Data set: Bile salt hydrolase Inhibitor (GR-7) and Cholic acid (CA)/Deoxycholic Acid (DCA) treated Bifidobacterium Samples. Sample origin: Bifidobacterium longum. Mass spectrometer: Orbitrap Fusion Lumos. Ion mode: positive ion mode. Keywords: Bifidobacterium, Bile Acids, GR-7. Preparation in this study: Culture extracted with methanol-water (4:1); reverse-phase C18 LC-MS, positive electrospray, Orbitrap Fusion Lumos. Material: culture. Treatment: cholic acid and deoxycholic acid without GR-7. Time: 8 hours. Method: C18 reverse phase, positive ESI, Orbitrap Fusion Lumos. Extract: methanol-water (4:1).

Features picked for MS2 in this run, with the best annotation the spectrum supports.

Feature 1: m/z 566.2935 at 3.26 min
566.294(100) (C25H40N7O8+ precursor)
548.283(3) (C25H38N7O7+ (loss of H2O))
491.261(6) (C23H35N6O6+ (loss of C2H5NO2))
463.267(4) (C22H35N6O5+)
422.204(3) (C19H28N5O6+)
356.157(10) (C14H22N5O6+)
338.146(7) (C14H20N5O5+)
281.125(8) (C12H17N4O4+)
263.114(5) (C12H15N4O3+)
235.119(6) (C11H15N4O2+)
227.114(30) (C9H15N4O3+)
211.144(3) (C11H19N2O2+)
183.149(9) (C10H19N2O+)
124.087(40) (C6H10N3+)
Annotation?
Likely formula C25H39N7O8 ([M+H]+, ion C25H40N7O8+). Likely class: Polypeptides. Confidence 1.00.

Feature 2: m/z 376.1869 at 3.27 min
376.187(7) (C19H26N3O5+ precursor)
279.134(14) (C14H19N2O4+ (loss of C5H7NO))
261.124(51) (C14H17N2O3+)
233.129(100) (C13H17N2O2+)
136.076(32) (C8H10NO+)
119.049(2)
116.071(28) (C5H10NO2+)
70.065(94) (C4H8N+)
Which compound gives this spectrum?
Likely formula C19H25N3O5 ([M+H]+, ion C19H26N3O5+). Confidence 1.00.
Chance of each structure for C19H25N3O5 [M+H]+: Pro-Tyr-Pro, O=C(NC(Cc1ccc(O)cc1)C(=O)N1CCCC1C(=O)O)C1CCCN1, p=0.46; Tyr-Pro-Pro, NC(Cc1ccc(O)cc1)C(=O)N1CCCC1C(=O)N1CCCC1C(=O)O, p=0.06; something else, p=0.48

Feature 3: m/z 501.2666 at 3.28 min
501.267(13) (C21H37N6O8+ precursor)
441.199(10) (C19H29N4O8+ (loss of C2H8N2))
317.146(42) (C12H21N4O6+)
300.119(12) (C12H18N3O6+)
299.172(43) (C13H23N4O4+)
299.135(11) (C12H19N4O5+)
283.093(16) (C12H15N2O6+)
241.082(12)
203.103(100)
185.129(27) (C9H17N2O2+)
157.134(41) (C8H17N2O+)
87.055(11) (C3H7N2O+)
86.096(28) (C5H12N+)
70.065(31) (C4H8N+)
What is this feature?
Likely formula C21H36N6O8 ([M+H]+, ion C21H37N6O8+). Likely class: Polypeptides. Confidence 0.98.

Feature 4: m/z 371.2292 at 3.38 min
371.229(57) (C17H31N4O5+ precursor)
353.218(4)
270.181(3)
258.145(14) (C11H20N3O4+)
240.134(51) (C11H18N3O3+)
223.108(5) (C11H15N2O3+)
222.124(13) (C11H16N3O2+)
195.113(3)
139.087(4) (C7H11N2O+)
132.102(3)
129.102(100) (C6H13N2O+)
86.096(6) (C5H12N+)
84.081(47) (C5H10N+)
84.044(7) (C4H6NO+)
Best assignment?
Ion formula C17H31N4O5+; adduct and structure open. Confidence 1.00.
Chance of each structure: Glu-Lys-Leu, CC(C)CC(NC(=O)C(CCCCN)NC(=O)C(N)CCC(=O)O)C(=O)O as [M+H-H2O]+, p=0.06; CC(C)CC(NC(=O)C(CCCCN)NC(=O)C1CCC(=O)N1)C(=O)O as [M+H]+ (in silico), p=0.04; Glu-Lys-Ile, CCC(C)C(NC(=O)C(CCCCN)NC(=O)C(N)CCC(=O)O)C(=O)O as [M+H-H2O]+, p=0.04; something else, p=0.86

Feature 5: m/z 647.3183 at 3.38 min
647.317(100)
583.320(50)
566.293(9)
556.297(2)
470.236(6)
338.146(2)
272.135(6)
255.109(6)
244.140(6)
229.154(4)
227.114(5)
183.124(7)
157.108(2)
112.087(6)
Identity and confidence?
No confident match or formula.

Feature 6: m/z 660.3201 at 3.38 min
660.318(100) (C27H46N7O12+ precursor)
513.266(10)
391.145(8) (C14H23N4O9+)
385.208(9)
374.119(8) (C14H20N3O9+)
276.118(9) (C10H18N3O6+)
259.092(11) (C10H15N2O6+)
258.108(11) (C10H16N3O5+)
244.092(17) (C9H14N3O5+)
171.112(7) (C8H15N2O2+)
133.060(7) (C4H9N2O3+)
129.102(9) (C6H13N2O+)
86.096(13) (C5H12N+)
84.044(7) (C4H6NO+)
What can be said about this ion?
Likely formula C27H45N7O12 ([M+H]+, ion C27H46N7O12+). Likely class: Polypeptides. Confidence 1.00.

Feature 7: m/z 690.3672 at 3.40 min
690.369(100) (C29H52N7O12+ precursor)
557.331(4)
449.189(2)
442.304(4)
414.309(3)
343.235(2)
249.072(5)
201.124(5) (C9H17N2O3+)
197.165(4) (C11H21N2O+)
183.150(3) (C10H19N2O+)
173.129(11) (C8H17N2O2+)
129.102(14) (C6H13N2O+)
86.096(3) (C5H12N+)
84.081(23) (C5H10N+)
Which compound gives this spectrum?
Likely formula C29H51N7O12 ([M+H]+, ion C29H52N7O12+). Likely class: Carboxylic acids and derivatives. Confidence 0.99.

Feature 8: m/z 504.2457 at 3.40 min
504.246(15) (C24H34N5O7+ precursor)
407.193(3)
261.124(5) (C14H17N2O3+)
244.129(100) (C10H18N3O4+)
233.129(10) (C13H17N2O2+)
227.103(5) (C10H15N2O4+)
147.077(19) (C5H11N2O3+)
136.076(4) (C8H10NO+)
130.050(7) (C5H8NO3+)
70.065(24) (C4H8N+)
Best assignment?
Likely formula C24H33N5O7 ([M+H]+, ion C24H34N5O7+). Likely class: Polypeptides. Confidence 1.00.
Chance of each structure for C24H33N5O7 [M+H]+: NC(=O)CCC(NC(=O)C1CCCN1C(=O)C(Cc1ccc(O)cc1)NC(=O)C1CCCN1)C(=O)O (in silico), p=0.23; something else, p=0.77

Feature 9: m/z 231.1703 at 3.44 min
231.170(3) (C11H23N2O3+ precursor)
185.165(3)
132.102(7) (C6H14NO2+ (loss of C5H9NO))
86.096(56) (C5H12N+)
72.081(100) (C4H10N+)
69.070(5) (C5H9+)
55.054(15) (C4H7+)
Identity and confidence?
Likely formula C11H22N2O3 ([M+H]+, ion C11H23N2O3+). Likely class: Carboxylic acids and derivatives. Confidence 1.00.
Chance of each structure for C11H22N2O3 [M+H]+: Valylleucine, CC(C)CC(NC(=O)C(N)C(C)C)C(=O)O, p=0.08; ValylIsoleucine, CCC(C)C(NC(=O)C(N)C(C)C)C(=O)O, p=0.05; something else, p=0.87

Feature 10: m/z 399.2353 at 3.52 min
399.236(100) (C17H31N6O5+ precursor)
382.209(3)
311.208(2) (C15H27N4O3+ (loss of C2H4N2O2))
215.139(8) (C10H19N2O3+)
197.129(13) (C10H17N2O2+)
175.119(10) (C6H15N4O2+)
158.093(17) (C6H12N3O2+)
129.066(5) (C5H9N2O2+)
116.071(8) (C5H10NO2+)
115.087(3) (C5H11N2O+)
112.087(4) (C5H10N3+)
86.096(10) (C5H12N+)
84.044(6) (C4H6NO+)
70.065(17) (C4H8N+)
Which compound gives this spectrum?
Likely formula C17H30N6O5 ([M+H]+, ion C17H31N6O5+). Likely class: Polypeptides. Confidence 0.96.
Chance of each structure for C17H30N6O5 [M+H]+: CC(C)CC(NC(=O)C1CCC(=O)N1)C(=O)NC(CCCN=C(N)N)C(=O)O, p=0.45; Pyroglutamylisoleucylarginine, CCC(C)C(NC(=O)C1CCC(=O)N1)C(=O)NC(CCCN=C(N)N)C(=O)O, p=0.12; something else, p=0.43

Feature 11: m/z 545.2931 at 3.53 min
545.293(16) (C23H41N6O9+ precursor)
527.284(25)
331.162(27) (C13H23N4O6+)
327.138(19)
316.188(31)
298.177(13) (C14H24N3O4+)
230.114(30) (C9H16N3O4+)
215.139(100) (C10H19N2O3+)
197.092(19) (C9H13N2O3+)
129.102(12) (C6H13N2O+)
102.055(16) (C4H8NO2+)
86.096(37) (C5H12N+)
84.044(14) (C4H6NO+)
74.060(13) (C3H8NO+)
Identity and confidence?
Likely formula C23H40N6O9 ([M+H]+, ion C23H41N6O9+). Likely class: Carboxylic acids and derivatives. Confidence 0.99.

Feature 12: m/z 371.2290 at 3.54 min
371.229(100) (C17H31N4O5+ precursor)
258.145(3)
197.129(20) (C10H17N2O2+)
187.108(13)
147.113(25) (C6H15N2O2+)
147.077(6)
130.086(24) (C6H12NO2+)
130.050(4)
129.102(18) (C6H13N2O+)
129.066(3)
86.096(26) (C5H12N+)
84.081(29) (C5H10N+)
84.044(13) (C4H6NO+)
70.065(9) (C4H8N+)
What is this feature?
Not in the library, but it fragments like PyroGlu-Pro-Lys (NCCCCC(NC(=O)C1CCCN1C(=O)C1CCC(=O)N1)C(=O)O) offset by +16.0313 = +CH4. 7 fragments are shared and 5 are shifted. So [M+H]+ of C17H30N4O5. The scaffold is a hypothesis.

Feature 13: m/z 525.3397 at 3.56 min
525.340(65) (C25H45N6O6+ precursor)
436.183(22)
408.188(6)
341.219(100) (C16H29N4O4+)
323.208(5) (C16H27N4O3+)
244.166(25) (C11H22N3O3+)
227.114(28) (C9H15N4O3+)
226.155(6) (C11H20N3O2+)
209.104(7) (C9H13N4O2+)
147.113(9) (C6H15N2O2+)
129.102(9) (C6H13N2O+)
110.071(83) (C5H8N3+)
86.096(17) (C5H12N+)
70.065(24) (C4H8N+)
Annotation?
Likely formula C25H44N6O6 ([M+H]+, ion C25H45N6O6+). Likely class: Polypeptides. Confidence 1.00.

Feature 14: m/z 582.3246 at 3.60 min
466.249(5)
369.196(6)
368.194(4)
344.238(4)
241.138(5)
240.134(9) (C11H18N3O3+)
216.143(14)
215.139(25) (C10H19N2O3+)
130.106(28)
129.102(100) (C6H13N2O+)
129.066(5) (C5H9N2O2+)
85.084(6)
84.081(27) (C5H10N+)
84.044(7) (C4H6NO+)
What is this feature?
Likely formula C26H43N7O8 ([M+H]+, ion C26H44N7O8+). Likely class: Polypeptides. Confidence 0.98.
Chance of each structure for C26H43N7O8 [M+H]+: CC(C)C(NC(=O)C1CCCN1C(=O)C(CCCCN)NC(=O)C(CCC(N)=O)NC(=O)C1CCC(=O)N1)C(=O)O (in silico), p=0.11; something else, p=0.89

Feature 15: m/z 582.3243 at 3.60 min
566.320(4)
467.253(6)
370.199(5)
369.196(5)
240.135(6) (C11H18N3O3+)
217.145(6)
216.142(12)
215.139(21) (C10H19N2O3+)
130.105(38)
129.102(100) (C6H13N2O+)
129.066(7) (C5H9N2O2+)
85.084(9)
84.081(38) (C5H10N+)
84.044(10) (C4H6NO+)
Which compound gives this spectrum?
Likely formula C26H43N7O8 ([M+H]+, ion C26H44N7O8+). Likely class: Polypeptides. Confidence 0.97.
Chance of each structure for C26H43N7O8 [M+H]+: CC(C)C(NC(=O)C1CCCN1C(=O)C(CCCCN)NC(=O)C(CCC(N)=O)NC(=O)C1CCC(=O)N1)C(=O)O (in silico), p=0.11; something else, p=0.89

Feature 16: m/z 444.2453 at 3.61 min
244.129(100) (C10H18N3O4+)
227.103(6) (C10H15N2O4+)
173.128(9) (C8H17N2O2+)
147.076(22) (C5H11N2O3+)
130.050(10) (C5H8NO3+)
86.096(5) (C5H12N+)
70.065(25) (C4H8N+)
Which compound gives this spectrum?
Likely formula C19H33N5O7 ([M+H]+, ion C19H34N5O7+). Confidence 0.96.

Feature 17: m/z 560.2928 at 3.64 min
560.293(2) (C24H42N5O10+ precursor)
344.182(8) (C15H26N3O6+)
330.203(8) (C15H28N3O5+)
231.098(28) (C9H15N2O5+)
217.118(100) (C9H17N2O4+)
203.103(13) (C8H15N2O4+)
199.108(3)
168.066(3)
140.071(6) (C7H10NO2+)
86.096(7) (C5H12N+)
What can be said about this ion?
Likely formula C24H41N5O10 ([M+H]+, ion C24H42N5O10+). Likely class: Polypeptides. Confidence 0.98.
Chance of each structure for C24H41N5O10 [M+H]+: CCC(C)C(NC(=O)C(CCC(=O)O)NC(=O)C(N)C(C)O)C(=O)N1CCCC1C(=O)NC(C(=O)O)C(C)O (in silico), p=0.12; CC(C)CC(NC(=O)C(CCC(=O)O)NC(=O)C(N)C(C)O)C(=O)N1CCCC1C(=O)NC(C(=O)O)C(C)O (in silico), p=0.07; something else, p=0.81

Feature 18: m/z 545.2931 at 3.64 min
545.294(9) (C23H41N6O9+ precursor)
527.283(32) (C23H39N6O8+ (loss of H2O))
331.162(48) (C13H23N4O6+)
316.187(43) (C14H26N3O5+)
298.177(14) (C14H24N3O4+)
230.114(53) (C9H16N3O4+)
215.139(100) (C10H19N2O3+)
213.087(7)
199.108(7) (C9H15N2O3+)
195.077(9) (C9H11N2O3+)
153.102(6) (C8H13N2O+)
119.082(21) (C4H11N2O2+)
84.044(6) (C4H6NO+)
74.060(19) (C3H8NO+)
What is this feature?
Likely formula C23H40N6O9 ([M+H]+, ion C23H41N6O9+). Likely class: Carboxylic acids and derivatives. Confidence 0.97.
Chance of each structure for C23H40N6O9 [M+H]+: CC(C)C(NC(=O)C1CCCN1C(=O)C(NC(=O)C(CCC(N)=O)NC(=O)C(N)C(C)O)C(C)O)C(=O)O (in silico), p=0.22; something else, p=0.78

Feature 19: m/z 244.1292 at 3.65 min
244.129(25) (C10H18N3O4+ precursor)
227.102(7) (C10H15N2O4+ (loss of NH3))
147.076(41) (C5H11N2O3+ (loss of C5H7NO))
130.050(21) (C5H8NO3+)
84.044(10) (C4H6NO+)
70.065(100) (C4H8N+)
Best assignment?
Ion formula C10H18N3O4+; adduct and structure open. Likely class: Carboxylic acids and derivatives. Confidence 1.00.

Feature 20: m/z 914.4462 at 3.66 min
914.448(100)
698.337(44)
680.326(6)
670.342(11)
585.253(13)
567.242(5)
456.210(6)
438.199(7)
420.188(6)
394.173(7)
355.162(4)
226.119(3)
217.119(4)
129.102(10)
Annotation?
No confident match or formula.
